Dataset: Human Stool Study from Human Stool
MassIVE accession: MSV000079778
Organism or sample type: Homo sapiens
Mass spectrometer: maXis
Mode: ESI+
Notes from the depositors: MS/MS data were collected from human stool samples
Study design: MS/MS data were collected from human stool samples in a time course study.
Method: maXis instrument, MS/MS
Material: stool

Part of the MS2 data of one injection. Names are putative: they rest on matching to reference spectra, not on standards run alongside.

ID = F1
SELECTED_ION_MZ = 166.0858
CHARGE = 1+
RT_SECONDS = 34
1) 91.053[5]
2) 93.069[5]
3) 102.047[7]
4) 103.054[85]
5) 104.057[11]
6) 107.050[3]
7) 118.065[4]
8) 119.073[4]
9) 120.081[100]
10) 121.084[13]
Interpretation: Phenylalanine, C9H11NO2, [M+H]+, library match (level 2). SMILES NC(Cc1ccccc1)C(=O)O

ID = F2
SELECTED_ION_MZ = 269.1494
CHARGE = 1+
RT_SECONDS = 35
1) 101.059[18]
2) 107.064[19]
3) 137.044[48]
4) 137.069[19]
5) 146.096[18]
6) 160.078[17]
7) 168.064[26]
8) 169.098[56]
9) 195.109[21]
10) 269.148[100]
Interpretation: The ion is C13H21N2O4+. This ion alone may not settle the call. Confidence 0.92.

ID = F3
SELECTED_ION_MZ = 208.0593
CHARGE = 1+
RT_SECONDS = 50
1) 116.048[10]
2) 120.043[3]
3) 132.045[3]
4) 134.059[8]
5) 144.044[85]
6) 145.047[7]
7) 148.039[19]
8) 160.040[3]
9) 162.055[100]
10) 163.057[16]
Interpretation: C10H10NO4+; most likely C10H9NO4 as [M+H]+. No structure assigned. Confidence 0.97.
Ranked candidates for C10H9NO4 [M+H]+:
2-(7-hydroxy-2-oxo-1,3-dihydroindol-3-yl)acetic acid, O=C(O)CC1C(=O)Nc2c(O)cccc21: 0.14
2-(6-hydroxy-2-oxo-1,3-dihydroindol-3-yl)acetic acid, O=C(O)CC1C(=O)Nc2cc(O)ccc21: 0.05
2-(5-hydroxy-2-oxo-1,3-dihydroindol-3-yl)acetic acid, O=C(O)CC1C(=O)Nc2ccc(O)cc21 (in silico): 0.03
not listed: 0.78

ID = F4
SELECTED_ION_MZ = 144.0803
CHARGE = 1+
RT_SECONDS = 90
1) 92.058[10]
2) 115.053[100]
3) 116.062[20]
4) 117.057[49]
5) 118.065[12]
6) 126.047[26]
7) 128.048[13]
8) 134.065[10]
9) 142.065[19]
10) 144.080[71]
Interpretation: Best ion formula, uncertain: C10H10N+. Likely class: Indoles and derivatives. Confidence 0.83.

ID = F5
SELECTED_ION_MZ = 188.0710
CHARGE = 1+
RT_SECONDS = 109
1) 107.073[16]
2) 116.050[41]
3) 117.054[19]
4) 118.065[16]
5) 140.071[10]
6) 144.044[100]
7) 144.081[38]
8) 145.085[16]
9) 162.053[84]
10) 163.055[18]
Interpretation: The ion is C11H10NO2+. Confidence 0.94.

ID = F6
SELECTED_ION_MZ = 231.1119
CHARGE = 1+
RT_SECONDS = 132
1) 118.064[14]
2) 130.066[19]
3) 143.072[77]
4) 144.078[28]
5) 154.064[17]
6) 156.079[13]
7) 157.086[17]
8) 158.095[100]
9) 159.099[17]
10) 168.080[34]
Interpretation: Level 3: C13H14N2O2 | [M+H]+ | Tetrahydroharman-3-carboxylic acid or isomer | CC1NC(C(=O)O)Cc2c1[nH]c1ccccc21

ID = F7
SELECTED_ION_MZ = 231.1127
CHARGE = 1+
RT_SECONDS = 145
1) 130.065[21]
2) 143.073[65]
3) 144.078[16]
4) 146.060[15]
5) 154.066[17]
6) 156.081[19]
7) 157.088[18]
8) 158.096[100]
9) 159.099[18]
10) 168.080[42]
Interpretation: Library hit: Tetrahydroharman-3-carboxylic acid; C13H14N2O2; [M+H]+; CC1NC(C(=O)O)Cc2c1[nH]c1ccccc21.

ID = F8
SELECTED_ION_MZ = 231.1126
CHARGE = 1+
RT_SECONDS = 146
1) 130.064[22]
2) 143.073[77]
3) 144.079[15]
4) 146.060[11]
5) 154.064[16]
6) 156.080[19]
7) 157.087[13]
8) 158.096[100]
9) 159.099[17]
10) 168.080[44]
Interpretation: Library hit: Tetrahydroharman-3-carboxylic acid; C13H14N2O2; [M+H]+; CC1NC(C(=O)O)Cc2c1[nH]c1ccccc21.

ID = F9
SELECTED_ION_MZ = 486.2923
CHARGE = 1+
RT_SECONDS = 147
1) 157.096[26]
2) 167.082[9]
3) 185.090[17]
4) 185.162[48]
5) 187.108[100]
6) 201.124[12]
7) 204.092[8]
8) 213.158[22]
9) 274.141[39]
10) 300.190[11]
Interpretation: C22H40N5O7+; most likely C22H39N5O7 as [M+H]+. No structure assigned. Confidence 0.95.
Ranked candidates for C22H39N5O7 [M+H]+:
CC(C)CC(NC(=O)C(N)C(C)C)C(=O)NC(CO)C(=O)N1CCCC1C(=O)NC(C)C(=O)O: 0.30
CCC(C)C(NC(=O)C(N)C(C)C)C(=O)NC(CO)C(=O)N1CCCC1C(=O)NC(C)C(=O)O (in silico): 0.05
not listed: 0.65

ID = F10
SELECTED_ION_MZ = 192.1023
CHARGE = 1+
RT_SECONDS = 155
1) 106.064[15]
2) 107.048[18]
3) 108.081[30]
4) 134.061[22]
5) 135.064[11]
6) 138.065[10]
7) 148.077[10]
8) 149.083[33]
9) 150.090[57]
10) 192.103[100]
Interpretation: The ion is C11H14NO2+. Confidence 0.97.

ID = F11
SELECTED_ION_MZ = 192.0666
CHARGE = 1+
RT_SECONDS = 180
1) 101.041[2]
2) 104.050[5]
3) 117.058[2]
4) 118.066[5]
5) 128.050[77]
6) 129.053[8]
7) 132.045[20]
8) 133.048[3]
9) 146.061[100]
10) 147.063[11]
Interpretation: C10H9NO3, seen as [M+H]+. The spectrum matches (2-oxo-2,3-dihydro-1H-indol-3-yl)acetic acid, O=C(O)CC1C(O)=Nc2ccccc21 (MSI level 2). Alternative with the same formula: 2-oxo-1,2,3,4-tetrahydroquinoline-4-carboxylic acid (O=C1CC(C(=O)O)c2ccccc2N1).

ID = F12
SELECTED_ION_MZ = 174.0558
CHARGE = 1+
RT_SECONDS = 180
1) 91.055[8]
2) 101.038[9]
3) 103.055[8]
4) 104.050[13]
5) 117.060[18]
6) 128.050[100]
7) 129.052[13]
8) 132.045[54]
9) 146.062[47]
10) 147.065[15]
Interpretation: The ion is C10H8NO2+. Confidence 1.00.
Ranked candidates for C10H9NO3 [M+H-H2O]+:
(2-oxo-2,3-dihydro-1H-indol-3-yl)acetic acid, O=C(O)CC1C(O)=Nc2ccccc21: 0.30
not listed: 0.70

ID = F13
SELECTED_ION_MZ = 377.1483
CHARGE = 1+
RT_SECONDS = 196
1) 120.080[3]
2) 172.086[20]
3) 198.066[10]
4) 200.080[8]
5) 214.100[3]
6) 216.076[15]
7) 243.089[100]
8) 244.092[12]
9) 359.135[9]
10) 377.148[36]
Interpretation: Riboflavin, Cc1cc2nc3c(=O)[nH]c(=O)nc-3n(CC(O)C(O)C(O)CO)c2cc1C; C17H20N4O6, [M+H]+. No standard was run. Likely class: Pteridines and derivatives. Confidence 0.92.
Ranked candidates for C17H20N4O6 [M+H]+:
Riboflavin, Cc1cc2nc3c(=O)[nH]c(=O)nc-3n(CC(O)C(O)C(O)CO)c2cc1C: 0.92
not listed: 0.08

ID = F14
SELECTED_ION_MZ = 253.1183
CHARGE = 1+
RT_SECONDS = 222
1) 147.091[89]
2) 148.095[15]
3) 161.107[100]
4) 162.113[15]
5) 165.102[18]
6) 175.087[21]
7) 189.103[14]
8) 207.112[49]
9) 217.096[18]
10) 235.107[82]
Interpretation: C12H17N2O4+; most likely C12H16N2O4 as [M+H]+. No structure assigned. Confidence 0.99.
Ranked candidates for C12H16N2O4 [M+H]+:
3-ethyl-2,5-pyrazinedipropanoic acid, CCc1nc(CCC(=O)O)cnc1CCC(=O)O: 0.43
Cc1nc(CCC(=O)O)c(C)nc1CCC(=O)O: 0.11
O=C(O)CCCc1cnc(CCCC(=O)O)cn1 (in silico): 0.03
not listed: 0.43

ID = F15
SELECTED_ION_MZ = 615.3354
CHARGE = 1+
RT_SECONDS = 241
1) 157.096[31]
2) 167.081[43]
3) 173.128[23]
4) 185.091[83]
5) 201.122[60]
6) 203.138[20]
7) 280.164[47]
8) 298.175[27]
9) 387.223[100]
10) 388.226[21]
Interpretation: C27H47N6O10+; most likely C27H46N6O10 as [M+H]+. No structure assigned. Confidence 0.98.

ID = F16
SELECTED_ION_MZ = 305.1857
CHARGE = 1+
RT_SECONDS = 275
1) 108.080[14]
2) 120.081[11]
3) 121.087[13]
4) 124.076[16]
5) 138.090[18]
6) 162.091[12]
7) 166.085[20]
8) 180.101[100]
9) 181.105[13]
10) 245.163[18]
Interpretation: The ion is C17H25N2O3+. Confidence 0.98.

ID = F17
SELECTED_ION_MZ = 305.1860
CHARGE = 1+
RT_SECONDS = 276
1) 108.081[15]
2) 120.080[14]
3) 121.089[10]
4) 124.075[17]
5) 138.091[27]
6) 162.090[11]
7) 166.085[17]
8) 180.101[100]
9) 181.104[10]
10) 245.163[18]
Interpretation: The ion is C17H25N2O3+. Confidence 0.98.

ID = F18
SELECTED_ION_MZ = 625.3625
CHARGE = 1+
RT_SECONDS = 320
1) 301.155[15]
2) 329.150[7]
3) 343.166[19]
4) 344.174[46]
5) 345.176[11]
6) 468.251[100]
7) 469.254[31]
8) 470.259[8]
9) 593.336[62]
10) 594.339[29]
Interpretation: C34H49N4O7+; most likely C34H48N4O7 as [M+H]+. No structure assigned. Confidence 0.94.

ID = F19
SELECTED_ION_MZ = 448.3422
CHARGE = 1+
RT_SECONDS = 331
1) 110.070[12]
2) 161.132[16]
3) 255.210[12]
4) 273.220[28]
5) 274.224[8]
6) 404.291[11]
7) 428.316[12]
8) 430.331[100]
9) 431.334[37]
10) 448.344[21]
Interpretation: The ion is C27H46NO4+. Confidence 1.00.

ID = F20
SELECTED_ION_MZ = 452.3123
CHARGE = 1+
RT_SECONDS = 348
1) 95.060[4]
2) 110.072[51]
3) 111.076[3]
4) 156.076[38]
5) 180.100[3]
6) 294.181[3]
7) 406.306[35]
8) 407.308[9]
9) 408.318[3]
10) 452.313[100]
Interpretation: C24H42N3O5+; most likely C24H41N3O5 as [M+H]+. No structure assigned. Confidence 0.91.
Ranked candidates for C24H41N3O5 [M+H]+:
O=C(O)CCCCCCCCCCCCCCCCC(=O)NC(Cc1cnc[nH]1)C(=O)O (in silico): 0.12
O=C(CCCCCCCC1OC1CCCCCCCCO)NC(Cc1cnc[nH]1)C(=O)O (in silico): 0.04
not listed: 0.84
